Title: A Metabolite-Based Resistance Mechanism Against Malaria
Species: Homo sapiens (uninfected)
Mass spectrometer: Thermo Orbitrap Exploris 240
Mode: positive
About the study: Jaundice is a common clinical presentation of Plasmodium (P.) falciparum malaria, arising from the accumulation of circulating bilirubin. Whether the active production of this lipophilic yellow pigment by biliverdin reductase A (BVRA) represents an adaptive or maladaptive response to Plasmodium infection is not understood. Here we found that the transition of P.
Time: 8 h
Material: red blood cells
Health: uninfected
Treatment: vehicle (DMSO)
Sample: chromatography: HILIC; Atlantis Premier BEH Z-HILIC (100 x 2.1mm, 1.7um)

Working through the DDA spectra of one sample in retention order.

{"title": "F1", "retentionTimeS": 55, "chargeState": "1+", "precursorMz": 406.3520, "ce": 50, "peak_mz": [57.0698,58.0651,70.0650,71.0856,72.0808,84.0807,86.0961,88.0756,132.1018,146.1178,212.2371,238.2528,256.2640,300.2893,344.3157,406.3521], "ab": [14,3,34,3,4,5,7,7,11,10,3,3,14,63,26,100], "label": ["C4H9+","C3H8N+","C4H8N+","C5H11+","C4H10N+","C5H10N+","C5H12N+","C4H10NO+","C6H14NO2+","C7H16NO2+","C14H30N+","","C16H34NO+","C18H38NO2+","C20H42NO3+ loss of C2H6O2","C22H48NO5+ (precursor)"]}
ID: Composition C22H48NO5+; not identified further. Likely class: Organonitrogen compounds.

{"title": "F2", "retentionTimeS": 55, "chargeState": "1+", "precursorMz": 386.3260, "ce": 50, "peak_mz": [60.0809,85.0283,86.0316,328.2586], "ab": [11,100,20,4], "label": ["C3H10N+","C4H5O2+","",""]}
ID: Composition C22H44NO4+; not identified further. Likely class: Fatty Acyls.

{"title": "F3", "retentionTimeS": 55, "chargeState": "1+", "precursorMz": 237.1694, "ce": 50, "peak_mz": [59.0491,60.9417,79.9792,87.0442,89.0595,116.0129], "ab": [100,17,17,59,20,17], "label": ["C3H7O+","","","C4H7O2+","C4H9O2+",""]}
ID: Composition C11H25O5+; not identified further.

{"title": "F4", "retentionTimeS": 56, "chargeState": "1+", "precursorMz": 253.1641, "ce": 50, "peak_mz": [59.0490,87.0441,89.0596,103.0391,103.0753], "ab": [100,14,51,17,31], "label": ["C3H7O+","C4H7O2+","C4H9O2+","C4H7O3+","C5H11O2+"]}
ID: Likely formula C11H24O6 ([M+H]+, ion C11H25O6+).
Structure candidates for C11H24O6 [M+H]+, most likely first: 2,5,8,11,14-Pentaoxahexadecan-16-ol, COCCOCCOCCOCCOCCO: 21% | something else: 79%

{"title": "F5", "retentionTimeS": 56, "chargeState": "1+", "precursorMz": 172.2056, "ce": 50, "peak_mz": [41.0385,42.0338,43.0542,46.0650,55.0542,57.0698,67.0540,71.0855,85.1009,109.1009,124.9493,172.2058], "ab": [8,4,9,38,2,15,3,8,3,2,2,100], "label": ["C3H5+","","C3H7+","C2H8N+","C4H7+","C4H9+","","C5H11+","C6H13+ loss of C5H13N","","","C11H26N+ (precursor)"]}
ID: Likely formula C11H25N ([M+H]+, ion C11H26N+). Likely class: Organonitrogen compounds.
Structure candidates for C11H25N [M+H]+, most likely first: N,N-dimethylnonan-1-amine, CCCCCCCCCN(C)C: 46% | something else: 54%

{"title": "F6", "retentionTimeS": 56, "chargeState": "1+", "precursorMz": 300.2011, "ce": 50, "peak_mz": [89.0596,115.0562,133.0856,159.0816,177.1120,283.1744], "ab": [100,13,39,6,6,11], "label": ["C4H9O2+","","C6H13O3+","","","C12H27O7+ loss of NH3"]}
ID: Hexaethylene glycol, OCCOCCOCCOCCOCCOCCO; C12H26O7, [M+NH4]+. No standard was run. Likely class: Organooxygen compounds.
Structure candidates for C12H26O7 [M+NH4]+, most likely first: Hexaethylene glycol, OCCOCCOCCOCCOCCOCCO: 90% | something else: 10%

{"title": "F7", "retentionTimeS": 57, "chargeState": "1+", "precursorMz": 480.3439, "ce": 50, "peak_mz": [60.0807,63.9569,71.0729,86.0963,98.9840,104.1068,107.8485,124.9997,166.0633,181.0263,184.0733,240.0990,383.9640,468.4530,480.3441], "ab": [18,5,13,100,11,100,5,74,5,19,49,13,6,5,54], "label": ["C3H10N+","","","C5H12N+","H4O4P+","C5H14NO+","","C2H6O4P+","C5H13NO3P+","C5H10O5P+","C5H15NO4P+","C8H19NO5P+","","","C24H51NO6P+ (precursor)"]}
ID: Likely formula C24H50NO6P ([M+H]+, ion C24H51NO6P+). Likely class: Glycerophospholipids.

{"title": "F8", "retentionTimeS": 58, "chargeState": "1+", "precursorMz": 246.1696, "ce": 50, "peak_mz": [85.0283,187.0961,225.7462,231.8348,246.1689], "ab": [100,9,6,6,11], "label": ["C4H5O2+","C9H15O4+ loss of C3H9N","","","C12H24NO4+ (precursor)"]}
ID: Composition C12H24NO4+; not identified further.

{"title": "F9", "retentionTimeS": 58, "chargeState": "1+", "precursorMz": 182.0809, "ce": 50, "peak_mz": [67.0542,94.0652,96.9716,122.0600,150.0549], "ab": [5,12,4,7,100], "label": ["C5H7+","C6H8N+ loss of C3H4O3","","C7H8NO+ loss of C2H4O2","C8H8NO2+ loss of CH4O"]}
ID: Likely formula C9H11NO3 ([M+H]+, ion C9H12NO3+).
Structure candidates for C9H11NO3 [M+H]+, most likely first: 3-hydroxy-5-(methoxymethyl)-2-methylpyridine-4-carbaldehyde, COCc1cnc(C)c(O)c1C=O: 13% | 1-methoxy-6-methyl-1,3-dihydrofuro[3,4-c]pyridin-7-ol, COC1OCc2cnc(C)c(O)c21: 7% | something else: 80%

{"title": "F10", "retentionTimeS": 60, "chargeState": "1+", "precursorMz": 131.1176, "ce": 50, "peak_mz": [57.0699,74.0964,86.0602,88.0757,131.1177], "ab": [31,14,15,20,100], "label": ["C4H9+ loss of C2H6N2O","C4H12N+ loss of C2H3NO","C4H8NO+ loss of C2H7N","C4H10NO+ loss of C2H5N","C6H15N2O+ (precursor)"]}
ID: Likely formula C6H14N2O ([M+H]+, ion C6H15N2O+).

{"title": "F11", "retentionTimeS": 65, "chargeState": "1+", "precursorMz": 232.1538, "ce": 50, "peak_mz": [57.0329,60.0809,85.0282,173.0802], "ab": [5,9,100,8], "label": ["C3H5O+","C3H10N+","C4H5O2+","C8H13O4+ loss of C3H9N"]}
ID: Composition C11H22NO4+; not identified further. Likely class: Fatty Acyls.

{"title": "F12", "retentionTimeS": 74, "chargeState": "1+", "precursorMz": 309.2267, "ce": 50, "peak_mz": [54.0508,59.0492,166.9299,230.9006], "ab": [33,100,31,32], "label": ["","C3H7O+","",""]}
ID: Composition C15H33O6+; not identified further.
Structure candidates for C15H32O6 [M+H]+, most likely first: PPG (5), CC(O)COC(C)COC(C)COC(C)COC(C)CO: 42% | something else: 58%

{"title": "F13", "retentionTimeS": 84, "chargeState": "1+", "precursorMz": 256.1751, "ce": 50, "peak_mz": [51.9227,89.0598,132.9863,133.0878,149.1322], "ab": [54,100,44,56,55], "label": ["","C4H9O2+","","",""]}
ID: Composition C10H26NO6+; not identified further. Another ion of the same compound would help confirm this.

{"title": "F14", "retentionTimeS": 86, "chargeState": "1+", "precursorMz": 258.0967, "ce": 50, "peak_mz": [55.0179,65.0388,67.0542,92.0495,120.0442,138.0546,148.0391,152.0705,154.0500,162.0549,166.0499,180.0657,198.0760,208.0606,212.0912,226.0720,240.0869], "ab": [10,5,10,16,17,15,7,100,9,8,16,45,19,19,19,8,9], "label": ["C3H3O+","C5H5+","C5H7+","C6H6N+","C7H6NO+","C7H8NO2+","C8H6NO2+","C8H10NO2+","C7H8NO3+","C9H8NO2+ loss of C2H8O4","C8H8NO3+ loss of C3H8O3","C9H10NO3+ loss of C2H6O3","C9H12NO4+ loss of C2H4O2","C10H10NO4+ loss of CH6O2","C10H14NO4+ loss of CH2O2","","C11H14NO5+ loss of H2O"]}
ID: Likely formula C11H15NO6 ([M+H]+, ion C11H16NO6+). Likely class: Carboxylic acids and derivatives.
Structure candidates for C11H15NO6 [M+H]+, most likely first: COC(=O)CCC(C#N)(CCC(=O)O)C(=O)OC (in silico): 9% | COC(=O)C(CC(=O)O)C1N=CCCC1C(=O)O: 5% | COC(=O)C1C(C(=O)O)C2CCC1N2C(=O)OC: 3% | something else: 83%

{"title": "F15", "retentionTimeS": 87, "chargeState": "1+", "precursorMz": 386.3258, "ce": 50, "peak_mz": [60.0807,85.0284,327.2556,386.3275], "ab": [10,100,5,17], "label": ["C3H10N+","C4H5O2+","","C22H44NO4+ (precursor)"]}
ID: Composition C22H44NO4+; not identified further. Likely class: Fatty Acyls.

{"title": "F16", "retentionTimeS": 95, "chargeState": "1+", "precursorMz": 201.1383, "ce": 50, "peak_mz": [130.0649,171.0919,186.1150,201.1380], "ab": [11,7,100,22], "label": ["C9H8N+ loss of C4H9N","C11H11N2+ loss of C2H6","C12H14N2+•","C13H17N2+ (precursor)"]}
ID: Likely formula C13H16N2 ([M+H]+, ion C13H17N2+).

{"title": "F17", "retentionTimeS": 96, "chargeState": "1+", "precursorMz": 184.1692, "ce": 50, "peak_mz": [84.0805,102.0912,184.1700], "ab": [9,100,6], "label": ["C5H10N+","C5H12NO+ loss of C6H10","C11H22NO+ (precursor)"]}
ID: Composition C11H22NO+; not identified further.

{"title": "F18", "retentionTimeS": 97, "chargeState": "1+", "precursorMz": 452.3126, "ce": 50, "peak_mz": [86.0966,89.0592,104.1069,124.9998,184.0726,321.8532], "ab": [100,53,84,57,50,43], "label": ["C5H12N+","","C5H14NO+","C2H6O4P+","C5H15NO4P+",""]}
ID: Likely formula C22H46NO6P ([M+H]+, ion C22H47NO6P+). Likely class: Glycerophospholipids.

{"title": "F19", "retentionTimeS": 99, "chargeState": "1+", "precursorMz": 139.0499, "ce": 50, "peak_mz": [93.0446,121.0395,139.0503], "ab": [14,100,4], "label": ["C5H5N2+ loss of CH2O2","C6H5N2O+ loss of H2O","C6H7N2O2+ (precursor)"]}
ID: Likely formula C6H6N2O2 ([M+H]+, ion C6H7N2O2+).
Structure candidates for C6H6N2O2 [M+H]+, most likely first: Urocanic acid, O=C(O)C=Cc1cnc[nH]1: 43% | Nicoxamat, O=C(NO)c1cccnc1: 5% | 2-aminonicotinic acid, Nc1ncccc1C(=O)O: 4% | something else: 48%

{"title": "F20", "retentionTimeS": 100, "chargeState": "1+", "precursorMz": 190.1434, "ce": 50, "peak_mz": [55.0251,57.0697,88.0758,129.0914], "ab": [39,45,65,100], "label": ["","C4H9+","C4H10NO+","C7H13O2+ loss of C2H7NO"]}
ID: Composition C9H20NO3+; not identified further.

{"title": "F21", "retentionTimeS": 116, "chargeState": "1+", "precursorMz": 184.0965, "ce": 50, "peak_mz": [97.8742,124.0759,163.9737,184.0967], "ab": [30,100,35,57], "label": ["","C7H10NO+ loss of C2H4O2","","C9H14NO3+ (precursor)"]}
ID: Composition C9H14NO3+; not identified further.
Structure candidates for C9H13NO3 [M+H]+, most likely first: (3-oxo-8-azabicyclo[3.2.1]octan-6-yl) acetate, CC(=O)OC1CC2CC(=O)CC1N2: 15% | something else: 85%

{"title": "F22", "retentionTimeS": 118, "chargeState": "1+", "precursorMz": 176.0737, "ce": 50, "peak_mz": [44.9795,55.0541,58.9948,72.0808,74.0059,86.9899,87.0263,105.0007,159.0472,176.0745], "ab": [8,40,48,80,17,19,100,17,31,16], "label": ["CHS+","C4H7+","C2H3S+","C4H10N+","C2H4NS+","C3H3OS+ loss of C4H11NO","C4H7S+ loss of C3H7NO2","C3H5O2S+ loss of C4H9N","C7H11O2S+ loss of NH3","C7H14NO2S+ (precursor)"]}
ID: Composition C7H14NO2S+; not identified further. Likely class: Carboxylic acids and derivatives.
